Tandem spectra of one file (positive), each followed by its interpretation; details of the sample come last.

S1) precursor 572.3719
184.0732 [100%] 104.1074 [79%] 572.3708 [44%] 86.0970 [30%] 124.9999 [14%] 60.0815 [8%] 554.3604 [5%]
[M+H]+ of LPC 22:4, C30H54NO7P (rule-based lipid annotation). RT 3.9 min.
Assigned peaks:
- 60.0815 C3H10N+
- 86.0970 C5H12N+
- 104.1074 C5H14NO+
- 124.9999 C2H6O4P+
- 184.0732 C5H15NO4P+
- 554.3604 C30H53NO6P+ (H2O lost)
- 572.3708 precursor

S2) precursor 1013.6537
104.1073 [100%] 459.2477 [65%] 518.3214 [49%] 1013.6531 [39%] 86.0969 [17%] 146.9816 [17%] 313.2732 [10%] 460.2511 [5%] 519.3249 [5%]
The ion is C48H100N2NaO14P2+. Likely class: Glycerophospholipids. Estimated probability 0.99. RT 4.0 min.
Assigned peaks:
- 86.0969 C5H12N+
- 104.1073 C5H14NO+
- 1013.6531 precursor

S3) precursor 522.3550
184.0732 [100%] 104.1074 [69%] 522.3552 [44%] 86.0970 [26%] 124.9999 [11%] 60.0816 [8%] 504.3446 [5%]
Level 3: LPC 18:1 | C26H52NO7P | [M+H]+. RT 4.0 min.
Assigned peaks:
- 60.0816 C3H10N+
- 86.0970 C5H12N+
- 104.1074 C5H14NO+
- 124.9999 C2H6O4P+
- 184.0732 C5H15NO4P+
- 522.3552 precursor

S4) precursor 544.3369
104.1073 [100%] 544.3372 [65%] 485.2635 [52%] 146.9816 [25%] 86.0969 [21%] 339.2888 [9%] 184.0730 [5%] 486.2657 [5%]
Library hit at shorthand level: LPC 18:1 | C26H52NO7P | [M+Na]+. RT 4.0 min.
Assigned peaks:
- 86.0969 C5H12N+
- 104.1073 C5H14NO+
- 146.9816 C2H5NaO4P+
- 339.2888 C19H40NaO3+
- 544.3372 precursor

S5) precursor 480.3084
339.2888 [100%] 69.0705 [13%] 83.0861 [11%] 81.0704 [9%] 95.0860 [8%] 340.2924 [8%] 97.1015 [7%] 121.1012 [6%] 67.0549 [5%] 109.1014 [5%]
lysophosphatidylethanolamine; LPE 18:1; C23H46NO7P; [M+H]+. RT 4.0 min.
Assigned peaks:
- 67.0549 C5H7+
- 69.0705 C5H9+
- 81.0704 C6H9+
- 83.0861 C6H11+
- 95.0860 C7H11+
- 97.1015 C7H13+
- 109.1014 C8H13+
- 121.1012 C9H13+

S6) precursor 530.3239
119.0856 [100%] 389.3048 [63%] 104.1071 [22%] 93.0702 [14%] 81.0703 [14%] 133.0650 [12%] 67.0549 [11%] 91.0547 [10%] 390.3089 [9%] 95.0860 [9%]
LPE 22:4, C27H48NO7P, [M+H]+; lysophosphatidylethanolamine by its class-specific fragments. RT 4.0 min.
Assigned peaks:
- 67.0549 C5H7+
- 81.0703 C6H9+
- 91.0547 C7H7+
- 93.0702 C7H9+
- 95.0860 C7H11+
- 119.0856 C9H11+
- 133.0650 C9H9O+

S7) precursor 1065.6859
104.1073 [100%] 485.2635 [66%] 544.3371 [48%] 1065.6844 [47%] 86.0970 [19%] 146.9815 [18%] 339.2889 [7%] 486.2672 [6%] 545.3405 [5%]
The ion is C52H104N2NaO14P2+. Likely class: Glycerophospholipids. Estimated probability 0.99. RT 4.0 min.
Assigned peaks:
- 86.0970 C5H12N+
- 104.1073 C5H14NO+
- 339.2889 C19H40NaO3+
- 1065.6844 precursor

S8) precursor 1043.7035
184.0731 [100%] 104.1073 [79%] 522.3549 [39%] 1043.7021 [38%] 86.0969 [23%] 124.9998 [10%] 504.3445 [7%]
The ion is C52H105N2O14P2+. Likely class: Glycerophospholipids. Estimated probability 0.99. RT 4.1 min.
Assigned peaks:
- 86.0969 C5H12N+
- 104.1073 C5H14NO+
- 124.9998 C2H6O4P+
- 184.0731 C5H15NO4P+
- 1043.7021 precursor

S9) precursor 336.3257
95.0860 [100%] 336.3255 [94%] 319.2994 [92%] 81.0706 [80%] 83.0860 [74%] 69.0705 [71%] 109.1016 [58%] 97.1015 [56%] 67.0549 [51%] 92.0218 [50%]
The ion is C22H42NO+. Estimated probability 0.99. RT 4.1 min.
Assigned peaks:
- 67.0549 C5H7+
- 69.0705 C5H9+
- 81.0706 C6H9+
- 83.0860 C6H11+
- 95.0860 C7H11+
- 97.1015 C7H13+
- 109.1016 C8H13+
- 336.3255 precursor

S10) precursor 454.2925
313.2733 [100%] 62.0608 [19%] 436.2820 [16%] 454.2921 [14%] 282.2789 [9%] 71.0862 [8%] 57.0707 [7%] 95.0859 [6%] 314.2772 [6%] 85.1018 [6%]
lysophosphatidylethanolamine; LPE 16:0; C21H44NO7P; [M+H]+. RT 4.1 min.
Assigned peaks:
- 57.0707 C4H9+
- 62.0608 C2H8NO+
- 71.0862 C5H11+
- 85.1018 C6H13+
- 95.0859 C7H11+
- 454.2921 precursor

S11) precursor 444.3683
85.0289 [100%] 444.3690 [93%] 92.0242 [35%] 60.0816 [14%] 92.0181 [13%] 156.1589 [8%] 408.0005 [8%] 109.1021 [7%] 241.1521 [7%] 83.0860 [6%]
CAR 18:0;O, C25H49NO5, [M+H]+; acylcarnitine by its class-specific fragments. Only the carbons, unsaturation and extra oxygens of the chain are known. RT 4.2 min.
Assigned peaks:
- 60.0816 C3H10N+
- 83.0860 C6H11+
- 85.0289 C4H5O2+
- 109.1021 C8H13+
- 444.3690 precursor

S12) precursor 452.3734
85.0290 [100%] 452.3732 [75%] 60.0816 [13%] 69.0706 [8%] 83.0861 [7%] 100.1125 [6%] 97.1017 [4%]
The ion is C27H50NO4+. Estimated probability 1.00. RT 4.2 min.
Assigned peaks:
- 60.0816 C3H10N+
- 69.0706 C5H9+
- 83.0861 C6H11+
- 85.0290 C4H5O2+
- 97.1017 C7H13+
- 100.1125 C6H14N+
- 452.3732 precursor

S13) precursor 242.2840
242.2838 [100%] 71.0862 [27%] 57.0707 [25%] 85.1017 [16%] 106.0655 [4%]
The ion is C16H36N+. Likely class: Organonitrogen compounds. Estimated probability 1.00. RT 4.2 min.
Assigned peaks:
- 57.0707 C4H9+
- 71.0862 C5H11+
- 85.1017 C6H13+
- 242.2838 precursor

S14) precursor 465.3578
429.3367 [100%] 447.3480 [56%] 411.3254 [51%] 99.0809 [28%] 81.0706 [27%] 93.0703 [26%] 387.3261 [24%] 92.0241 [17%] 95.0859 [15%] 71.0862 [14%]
The ion is C28H49O5+. Estimated probability 0.99. RT 4.3 min.
Assigned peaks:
- 71.0862 C5H11+
- 81.0706 C6H9+
- 93.0703 C7H9+
- 95.0859 C7H11+
- 99.0809 C6H11O+
- 387.3261 C26H43O2+ (C2H6O3 lost)
- 429.3367 C28H45O3+ (2 H2O lost)
- 447.3480 C28H47O4+ (H2O lost)

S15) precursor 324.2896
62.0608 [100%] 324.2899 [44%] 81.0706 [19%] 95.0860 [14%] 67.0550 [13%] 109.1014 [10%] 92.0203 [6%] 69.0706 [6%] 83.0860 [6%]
Lipid NAE 18:2 (C20H37NO2, [M+H]+); chains and positions are not fixed. Estimated probability 0.98. RT 4.3 min.
Assigned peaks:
- 62.0608 C2H8NO+
- 67.0550 C5H7+
- 69.0706 C5H9+
- 81.0706 C6H9+
- 83.0860 C6H11+
- 95.0860 C7H11+
- 109.1014 C8H13+
- 324.2899 precursor

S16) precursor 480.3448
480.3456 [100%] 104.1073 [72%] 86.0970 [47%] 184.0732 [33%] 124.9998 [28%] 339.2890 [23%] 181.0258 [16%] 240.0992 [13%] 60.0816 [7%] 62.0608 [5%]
Likely formula C24H50NO6P ([M+H]+, ion C24H51NO6P+). Likely class: Glycerophospholipids. Estimated probability 0.94. RT 4.3 min.
Assigned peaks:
- 60.0816 C3H10N+
- 62.0608 C2H8NO+
- 86.0970 C5H12N+
- 104.1073 C5H14NO+
- 124.9998 C2H6O4P+
- 181.0258 C5H10O5P+
- 184.0732 C5H15NO4P+
- 480.3456 precursor

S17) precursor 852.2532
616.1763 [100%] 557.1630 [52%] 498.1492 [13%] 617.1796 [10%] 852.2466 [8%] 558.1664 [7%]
No annotation. RT 4.3 min.

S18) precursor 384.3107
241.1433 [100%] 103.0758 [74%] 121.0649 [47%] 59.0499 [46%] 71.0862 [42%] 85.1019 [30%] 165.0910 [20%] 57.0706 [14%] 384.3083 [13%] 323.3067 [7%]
Likely formula C22H38O4 ([M+NH4]+, ion C22H42NO4+). Estimated probability 0.97. RT 4.4 min.
Candidates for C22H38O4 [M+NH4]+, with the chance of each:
- 0.13 CCCCCCC(C)(C)c1ccc(OCCOCCOCCOC)cc1 (in silico)
- 0.87 none of these
Assigned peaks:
- 57.0706 C4H9+
- 59.0499 C3H7O+
- 71.0862 C5H11+
- 85.1019 C6H13+
- 103.0758 C5H11O2+
- 121.0649 C8H9O+
- 165.0910 C10H13O2+
- 241.1433 C13H21O4+
- 384.3083 precursor

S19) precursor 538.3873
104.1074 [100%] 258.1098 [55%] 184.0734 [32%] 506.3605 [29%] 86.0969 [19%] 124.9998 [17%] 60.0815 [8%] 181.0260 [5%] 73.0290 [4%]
Level 3: LPC 19:0 | C27H56NO7P | [M+H]+. RT 4.4 min.
Assigned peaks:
- 60.0815 C3H10N+
- 73.0290 C3H5O2+
- 86.0969 C5H12N+
- 104.1074 C5H14NO+
- 124.9998 C2H6O4P+
- 181.0260 C5H10O5P+
- 184.0734 C5H15NO4P+
- 506.3605 C26H53NO6P+ (CH4O lost)

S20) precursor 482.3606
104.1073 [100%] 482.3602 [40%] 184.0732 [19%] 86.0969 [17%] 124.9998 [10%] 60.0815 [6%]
C24H52NO6P, seen as [M+H]+: LPC O-16:0. Class: ether lysophosphatidylcholine. RT 4.4 min.
Assigned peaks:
- 60.0815 C3H10N+
- 86.0969 C5H12N+
- 104.1073 C5H14NO+
- 124.9998 C2H6O4P+
- 184.0732 C5H15NO4P+
- 482.3602 precursor

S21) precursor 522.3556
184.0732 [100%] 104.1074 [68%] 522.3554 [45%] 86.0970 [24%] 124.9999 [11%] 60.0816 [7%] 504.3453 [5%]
Level 3: LPC 18:1 | C26H52NO7P | [M+H]+. RT 4.4 min.
Assigned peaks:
- 60.0816 C3H10N+
- 86.0970 C5H12N+
- 104.1074 C5H14NO+
- 124.9999 C2H6O4P+
- 184.0732 C5H15NO4P+
- 504.3453 C26H51NO6P+ (H2O lost)
- 522.3554 precursor

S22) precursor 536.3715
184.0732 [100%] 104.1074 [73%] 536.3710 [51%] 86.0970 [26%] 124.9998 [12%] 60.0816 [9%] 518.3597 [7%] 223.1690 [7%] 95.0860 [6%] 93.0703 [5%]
lysophosphatidylcholine; LPC 19:1; C27H54NO7P; [M+H]+. RT 4.5 min.
Assigned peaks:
- 60.0816 C3H10N+
- 86.0970 C5H12N+
- 93.0703 C7H9+
- 95.0860 C7H11+
- 104.1074 C5H14NO+
- 124.9998 C2H6O4P+
- 184.0732 C5H15NO4P+
- 223.1690 C14H23O2+
- 536.3710 precursor

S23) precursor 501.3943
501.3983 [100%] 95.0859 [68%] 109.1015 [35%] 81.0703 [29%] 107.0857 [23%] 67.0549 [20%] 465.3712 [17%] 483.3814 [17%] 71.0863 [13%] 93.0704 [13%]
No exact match. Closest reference: Dipterocarpol, CC(C)=CCCC(C)(O)C1CCC2(C)C1CCC1C3(C)CCC(=O)C(C)(C)C3CCC12C ([M+H]+ 443.3884), shifted by +58.0055 (+C2H2O2). 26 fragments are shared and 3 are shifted. Ion C32H53O4+, neutral C32H52O4. The formula is firmer than the structure. RT 4.5 min.
Assigned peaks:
- 67.0549 C5H7+
- 81.0703 C6H9+
- 93.0704 C7H9+
- 95.0859 C7H11+
- 107.0857 C8H11+
- 109.1015 C8H13+
- 501.3983 precursor

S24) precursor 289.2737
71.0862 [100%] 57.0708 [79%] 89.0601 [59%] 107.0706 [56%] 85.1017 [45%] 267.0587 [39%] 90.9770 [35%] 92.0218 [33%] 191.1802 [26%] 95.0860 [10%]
Likely formula C17H36O3 ([M+H]+, ion C17H37O3+). Likely class: Organooxygen compounds. Estimated probability 0.96. RT 4.6 min.
Candidates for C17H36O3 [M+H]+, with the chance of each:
- 0.27 2-(2-tridecoxyethoxy)ethanol, CCCCCCCCCCCCCOCCOCCO
- 0.73 none of these
Assigned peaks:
- 57.0708 C4H9+
- 71.0862 C5H11+
- 85.1017 C6H13+
- 95.0860 C7H11+
- 107.0706 C4H11O3+
- 191.1802 C14H23+ (C3H14O3 lost)

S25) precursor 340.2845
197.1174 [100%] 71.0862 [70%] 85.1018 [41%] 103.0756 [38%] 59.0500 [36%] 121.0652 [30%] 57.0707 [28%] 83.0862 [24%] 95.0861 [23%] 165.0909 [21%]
Likely formula C20H34O3 ([M+NH4]+, ion C20H38NO3+). Estimated probability 0.78. RT 4.6 min.
Assigned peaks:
- 57.0707 C4H9+
- 59.0500 C3H7O+
- 71.0862 C5H11+
- 83.0862 C6H11+
- 85.1018 C6H13+
- 95.0861 C7H11+
- 103.0756 C5H11O2+
- 121.0652 C8H9O+
- 165.0909 C10H13O2+
- 197.1174 C11H17O3+

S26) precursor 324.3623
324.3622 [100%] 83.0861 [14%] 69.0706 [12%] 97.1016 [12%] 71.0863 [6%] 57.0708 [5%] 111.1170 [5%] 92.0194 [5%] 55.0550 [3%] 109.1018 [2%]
The ion is C22H46N+. Estimated probability 1.00. RT 4.6 min.
Assigned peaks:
- 55.0550 C4H7+
- 57.0708 C4H9+
- 69.0706 C5H9+
- 71.0863 C5H11+
- 83.0861 C6H11+
- 97.1016 C7H13+
- 109.1018 C8H13+
- 111.1170 C8H15+
- 324.3622 precursor

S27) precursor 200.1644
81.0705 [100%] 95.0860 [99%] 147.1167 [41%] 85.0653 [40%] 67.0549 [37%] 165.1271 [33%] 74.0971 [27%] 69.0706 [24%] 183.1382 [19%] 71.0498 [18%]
The ion is C11H22NO2+. Estimated probability 0.99. RT 4.7 min.
Assigned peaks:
- 67.0549 C5H7+
- 69.0706 C5H9+
- 71.0498 C4H7O+
- 74.0971 C4H12N+
- 81.0705 C6H9+
- 85.0653 C5H9O+
- 95.0860 C7H11+
- 147.1167 C11H15+ (2 H2O + NH3 lost)
- 165.1271 C11H17O+ (H2O + NH3 lost)
- 183.1382 C11H19O2+ (NH3 lost)

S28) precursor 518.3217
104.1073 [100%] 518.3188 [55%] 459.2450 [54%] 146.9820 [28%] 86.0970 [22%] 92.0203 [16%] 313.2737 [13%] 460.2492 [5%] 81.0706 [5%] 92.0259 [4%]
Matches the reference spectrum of LPC 16:0: C24H50NO7P, ion [M+Na]+. The spectrum gives chain length, not branching or attachment site. RT 4.7 min.
Assigned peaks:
- 81.0706 C6H9+
- 86.0970 C5H12N+
- 104.1073 C5H14NO+
- 146.9820 C2H5NaO4P+
- 313.2737 C19H37O3+
- 518.3188 precursor

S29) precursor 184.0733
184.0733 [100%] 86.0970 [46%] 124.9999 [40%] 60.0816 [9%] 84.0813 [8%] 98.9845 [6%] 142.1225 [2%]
The ion is C5H15NO4P+. May be an in-source fragment. Estimated probability 1.00. RT 4.8 min.
Assigned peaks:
- 60.0816 C3H10N+
- 84.0813 C5H10N+ (H5O4P lost)
- 86.0970 C5H12N+ (H3PO4 lost)
- 98.9845 H4O4P+ (C5H11N lost)
- 124.9999 C2H6O4P+ (C3H9N lost)
- 184.0733 precursor

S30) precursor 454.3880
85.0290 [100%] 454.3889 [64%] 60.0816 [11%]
acylcarnitine; CAR 20:1; C27H51NO4; [M+H]+. RT 4.9 min.
Assigned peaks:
- 60.0816 C3H10N+
- 85.0290 C4H5O2+
- 454.3889 precursor

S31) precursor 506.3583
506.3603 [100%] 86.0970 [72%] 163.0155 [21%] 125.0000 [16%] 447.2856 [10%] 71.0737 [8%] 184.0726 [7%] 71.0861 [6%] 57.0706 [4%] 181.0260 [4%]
The ion is C26H53NO6P+. Likely class: Glycerophospholipids. Estimated probability 1.00. RT 4.9 min.
Assigned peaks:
- 57.0706 C4H9+
- 71.0861 C5H11+
- 86.0970 C5H12N+
- 125.0000 C2H6O4P+
- 163.0155 C5H8O4P+
- 181.0260 C5H10O5P+
- 506.3603 precursor

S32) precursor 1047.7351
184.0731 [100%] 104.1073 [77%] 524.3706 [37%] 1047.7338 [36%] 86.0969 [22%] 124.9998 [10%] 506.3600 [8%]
The ion is C52H109N2O14P2+. Likely class: Glycerophospholipids. Estimated probability 0.99. RT 4.9 min.
Assigned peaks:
- 86.0969 C5H12N+
- 104.1073 C5H14NO+
- 124.9998 C2H6O4P+
- 184.0731 C5H15NO4P+
- 1047.7338 precursor

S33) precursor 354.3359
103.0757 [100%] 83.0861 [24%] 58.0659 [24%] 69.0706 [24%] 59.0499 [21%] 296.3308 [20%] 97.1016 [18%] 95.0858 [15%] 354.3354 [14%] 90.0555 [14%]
The ion is C22H44NO2+. Estimated probability 0.99. RT 5.0 min.
Assigned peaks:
- 59.0499 C3H7O+
- 69.0706 C5H9+
- 83.0861 C6H11+
- 95.0858 C7H11+
- 97.1016 C7H13+
- 103.0757 C5H11O2+
- 354.3354 precursor

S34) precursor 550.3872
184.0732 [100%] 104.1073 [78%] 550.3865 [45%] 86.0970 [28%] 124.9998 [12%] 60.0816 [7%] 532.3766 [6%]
lysophosphatidylcholine; LPC 20:1; C28H56NO7P; [M+H]+. RT 5.0 min.
Assigned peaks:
- 60.0816 C3H10N+
- 86.0970 C5H12N+
- 104.1073 C5H14NO+
- 124.9998 C2H6O4P+
- 184.0732 C5H15NO4P+
- 532.3766 C28H55NO6P+ (H2O lost)
- 550.3865 precursor

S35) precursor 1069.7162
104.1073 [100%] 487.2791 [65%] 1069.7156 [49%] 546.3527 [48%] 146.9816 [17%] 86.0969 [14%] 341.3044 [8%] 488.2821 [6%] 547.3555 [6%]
The ion is C52H108N2NaO14P2+. Likely class: Glycerophospholipids. Estimated probability 0.99. RT 5.1 min.
Assigned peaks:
- 86.0969 C5H12N+
- 104.1073 C5H14NO+
- 1069.7156 precursor

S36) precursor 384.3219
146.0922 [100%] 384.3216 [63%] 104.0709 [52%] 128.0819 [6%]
Likely formula C21H41N3O3 ([M+H]+, ion C21H42N3O3+). Likely class: Carboxylic acids and derivatives. Estimated probability 0.91. RT 5.1 min.
Candidates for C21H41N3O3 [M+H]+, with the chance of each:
- 0.15 CCCCCCCCCCCCCCCC(=O)NC(=N)N(C)CC(=O)OC (in silico)
- 0.85 none of these
Assigned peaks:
- 104.0709 C4H10NO2+
- 128.0819 C5H10N3O+
- 146.0922 C5H12N3O2+
- 384.3216 precursor

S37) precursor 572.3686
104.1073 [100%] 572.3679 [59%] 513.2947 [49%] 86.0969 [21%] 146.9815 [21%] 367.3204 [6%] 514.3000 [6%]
Likely formula C28H56NO7P ([M+Na]+, ion C28H56NNaO7P+). Likely class: Glycerophospholipids. Estimated probability 0.99. RT 5.1 min.
Assigned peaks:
- 86.0969 C5H12N+
- 104.1073 C5H14NO+
- 146.9815 C2H5NaO4P+
- 367.3204 C21H44NaO3+
- 572.3679 precursor

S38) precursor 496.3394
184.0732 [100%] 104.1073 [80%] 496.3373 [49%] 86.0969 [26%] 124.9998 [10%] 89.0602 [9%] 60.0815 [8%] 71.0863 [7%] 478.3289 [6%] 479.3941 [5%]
Fragments are those of a lysophosphatidylcholine. Mass fits LPC 16:0, C24H50NO7P, as [M+H]+. RT 5.1 min.
Assigned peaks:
- 60.0815 C3H10N+
- 71.0863 C5H11+
- 86.0969 C5H12N+
- 104.1073 C5H14NO+
- 124.9998 C2H6O4P+
- 184.0732 C5H15NO4P+
- 496.3373 precursor

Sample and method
Source: Homo sapiens
Instrument: Q-Exactive MS
Study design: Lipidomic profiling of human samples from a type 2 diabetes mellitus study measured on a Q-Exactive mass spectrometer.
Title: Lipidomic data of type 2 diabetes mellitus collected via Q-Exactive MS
Keywords: metabolomics
Accession: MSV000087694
